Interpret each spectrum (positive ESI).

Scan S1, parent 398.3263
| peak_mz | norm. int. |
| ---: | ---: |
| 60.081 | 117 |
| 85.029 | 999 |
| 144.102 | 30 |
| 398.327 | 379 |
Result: Ion formula C23H44NO4+; adduct and structure open. Class: Fatty Acyls. Estimated probability 1.00. Retention time: 364 s.
Assigned peaks: 398.327 precursor; 85.029 C4H5O2+; 60.081 C3H10N+

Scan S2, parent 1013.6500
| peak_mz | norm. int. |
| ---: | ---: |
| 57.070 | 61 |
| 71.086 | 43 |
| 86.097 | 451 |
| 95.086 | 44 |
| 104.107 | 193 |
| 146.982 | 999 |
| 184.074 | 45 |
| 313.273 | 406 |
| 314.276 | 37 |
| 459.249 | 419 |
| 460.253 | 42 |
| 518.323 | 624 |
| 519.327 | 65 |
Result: Ion formula C48H100N2NaO14P2+; adduct and structure open. Class: Glycerophospholipids. Estimated probability 0.99. Retention time: 366 s.
Assigned peaks: 146.982 C2H5NaO4P+; 104.107 C5H14NO+; 95.086 C7H11+; 86.097 C5H12N+; 71.086 C5H11+; 57.070 C4H9+

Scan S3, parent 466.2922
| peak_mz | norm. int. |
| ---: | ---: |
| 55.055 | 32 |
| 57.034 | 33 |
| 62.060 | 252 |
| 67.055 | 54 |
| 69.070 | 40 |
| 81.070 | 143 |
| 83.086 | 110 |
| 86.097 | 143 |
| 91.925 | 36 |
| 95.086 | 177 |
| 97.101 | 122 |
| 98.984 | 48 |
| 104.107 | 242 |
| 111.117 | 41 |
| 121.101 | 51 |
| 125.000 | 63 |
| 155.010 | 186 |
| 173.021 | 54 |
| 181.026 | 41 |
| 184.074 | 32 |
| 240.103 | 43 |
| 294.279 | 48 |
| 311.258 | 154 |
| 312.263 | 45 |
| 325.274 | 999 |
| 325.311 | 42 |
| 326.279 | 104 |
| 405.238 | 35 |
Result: lysophosphatidylethanolamine; LPE 17:1; C22H44NO7P; [M+H]+. The chain is known only by its carbons and double bonds. Retention time: 364 s.
Assigned peaks: 325.311 C21H41O2+; 325.274 C20H37O3+; 311.258 C19H35O3+; 294.279 C19H36NO+; 181.026 C5H10O5P+; 173.021 C3H10O6P+; 155.010 C3H8O5P+; 121.101 C9H13+; 111.117 C8H15+; 98.984 H4O4P+; 97.101 C7H13+; 95.086 C7H11+; 83.086 C6H11+; 81.070 C6H9+; 67.055 C5H7+; 62.060 C2H8NO+

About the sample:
Species: Mus musculus
MS platform: Q Exactive
Extract: methanol-water (1:1)
Method: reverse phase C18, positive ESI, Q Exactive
Material: jejunum
Data set: ABX 3D Mouse Plates 1-16
Keywords: 3DMouse
Accession: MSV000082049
